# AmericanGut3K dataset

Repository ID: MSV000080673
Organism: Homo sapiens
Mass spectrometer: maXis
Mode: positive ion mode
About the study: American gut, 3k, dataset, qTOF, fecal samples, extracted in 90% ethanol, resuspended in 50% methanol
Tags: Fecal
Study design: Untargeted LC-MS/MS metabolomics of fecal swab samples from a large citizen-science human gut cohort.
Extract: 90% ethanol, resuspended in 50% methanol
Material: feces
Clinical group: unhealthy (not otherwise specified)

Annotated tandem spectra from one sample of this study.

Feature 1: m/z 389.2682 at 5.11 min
371.2579 1.00 C24H35O3+ loss of H2O
325.2521 0.58 C23H33O+ loss of CH2O2 + H2O
147.1166 0.30 C11H15+
355.2610 0.20
372.2620 0.19
353.2449 0.17 C24H33O2+ loss of 2 H2O
309.2574 0.17 C23H33+ loss of CH4O4
145.1002 0.15 C11H13+
373.2743 0.14
307.2415 0.14 C23H31+ loss of CH6O4
199.1462 0.14
326.2574 0.13
335.2364 0.11 C24H31O+ loss of 3 H2O
211.1500 0.11
121.1021 0.10
201.1642 0.10 C15H21+ loss of C9H16O4
389.2645 0.09 precursor
159.1135 0.09
283.2029 0.07
217.1560 0.07
197.1364 0.07
171.1171 0.07 C13H15+
Call: Composition C24H37O4+; not identified further. Likely class: Steroids and steroid derivatives. May be an in-source fragment.

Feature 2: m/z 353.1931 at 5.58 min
353.1943 1.00 precursor
293.1713 0.23 C15H26NaO4+ loss of C2H4O2
151.1472 0.10 C11H19+
81.0673 0.06
95.0830 0.04
291.1938 0.04 C16H28NaO3+ loss of CH2O3
233.1551 0.03
331.2951 0.02
178.9059 0.02
304.9744 0.02
292.2002 0.02
294.1725 0.02
351.2174 0.02
201.0355 0.02 C6H10NaO6+ loss of C11H20
234.1523 0.02
313.3023 0.02
86.1039 0.02
83.0832 0.02
237.2373 0.02
193.1917 0.02
99.0763 0.02
199.1674 0.02
Call: Likely formula C17H30O6 ([M+Na]+, ion C17H30NaO6+).
Structure candidates for C17H30O6 [M+Na]+, most likely first: (3,7-diacetyloxy-2,8-dimethylnonan-5-yl) acetate, CC(=O)OC(CC(OC(C)=O)C(C)C)CC(OC(C)=O)C(C)C: 11%; 2,2-bis(acetyloxymethyl)nonyl acetate, CCCCCCCC(COC(C)=O)(COC(C)=O)COC(C)=O: 11%; not listed: 78%

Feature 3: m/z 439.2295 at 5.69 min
439.2299 1.00 precursor
379.2085 0.16 C19H32NaO6+ loss of C2H4O2
437.2510 0.11
319.1871 0.09 C17H28NaO4+ loss of C4H8O4
121.0984 0.05
135.1159 0.04 C10H15+
177.1627 0.04 C13H21+
437.1903 0.04
380.2162 0.03
199.1693 0.03 C12H23O2+
377.2302 0.02 C20H34NaO5+ loss of CH2O3
171.1353 0.02
259.1684 0.02
178.1634 0.02
357.2310 0.02
147.1161 0.02 C11H15+
81.0688 0.01 C6H9+
202.2210 0.01
317.2122 0.01 C20H29O3+ loss of CH7NaO5
421.2325 0.01
423.3339 0.01
173.1437 0.01
Call: Likely formula C21H36O8 ([M+Na]+, ion C21H36NaO8+). Likely class: Carboxylic acids and derivatives.

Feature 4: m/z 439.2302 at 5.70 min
439.2292 1.00 precursor
379.2109 0.16 C21H31O6+ loss of H5NaO2
437.2502 0.10
319.1857 0.06 C17H28NaO4+ loss of C4H8O4
121.0992 0.04
320.1889 0.03
135.1152 0.03
95.0857 0.03 C7H11+
177.1644 0.03 C13H21+
259.1707 0.03
380.2112 0.01
437.1996 0.01
107.0845 0.01 C8H11+
123.1140 0.01
254.1528 0.01
178.1656 0.01
380.1447 0.01
137.0046 0.01
377.2378 0.01
109.1004 0.01 C8H13+
83.0083 0.01
197.0224 0.01
Call: Likely formula C21H36O8 ([M+Na]+, ion C21H36NaO8+). Likely class: Carboxylic acids and derivatives.

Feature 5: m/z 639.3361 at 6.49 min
639.3387 1.00 precursor
579.3146 0.34
519.2906 0.17
459.2732 0.16
637.3573 0.15
399.2518 0.12 C26H31N4+
520.2951 0.08
257.2244 0.07 C19H29+
577.3382 0.07 C34H41N8O+ loss of C2F2
580.3176 0.07
636.3475 0.06
201.1633 0.05
175.1483 0.04
457.2930 0.04 C29H37N4O+ loss of C7H4F2N4
131.0847 0.03 C10H11+
159.1168 0.03
339.2342 0.03 C18H29F2N4+
117.0701 0.03
227.2040 0.03
147.1246 0.02 C5H15N4O+
460.2750 0.02
133.1038 0.02
Call: C36H41F2N8O+ fits the precursor and fragments; [M+H]+ of C36H40F2N8O. Structure not assigned.

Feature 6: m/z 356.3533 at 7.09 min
338.3400 1.00 C22H44NO+ loss of H2O
339.3466 0.33
321.3179 0.28
81.0689 0.18 C6H9+
354.3352 0.14
83.0856 0.13 C6H11+
184.1687 0.12 C11H22NO+ loss of C11H24O
135.0859 0.12
121.1067 0.11
109.0983 0.11
110.1008 0.11
212.2027 0.10
331.3040 0.10
127.1449 0.09
250.2212 0.09
95.0132 0.09
132.1061 0.09
336.2426 0.09
129.0725 0.08
322.3272 0.08
339.3031 0.08
95.0856 0.08 C7H11+
Call: Composition C22H46NO2+; not identified further.

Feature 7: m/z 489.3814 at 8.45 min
311.2946 1.00 C20H39O2+ loss of C7H14O5
312.2950 0.18
487.3629 0.14
339.3195 0.12
311.1060 0.08
127.1102 0.06
280.8348 0.05
427.3800 0.05 C26H51O4+ loss of CH2O3
97.0966 0.05
336.3314 0.05
487.2812 0.05
135.1164 0.04 C10H15+
240.0088 0.04
199.1226 0.04
371.2299 0.04
405.2758 0.04
466.3790 0.04
195.8623 0.03
111.1153 0.03
321.1288 0.03
Call: Likely formula C27H52O7 ([M+H]+, ion C27H53O7+).
Structure candidates for C27H52O7 [M+H]+, most likely first: CCCCCCCCCCCCCCCCCC(=O)OCCOCCOCCOCCC(=O)O: 23%; CCCCCCCCCCCCCCCCCC(=O)OCCOCCOCCOCC(=O)OC: 4%; not listed: 73%
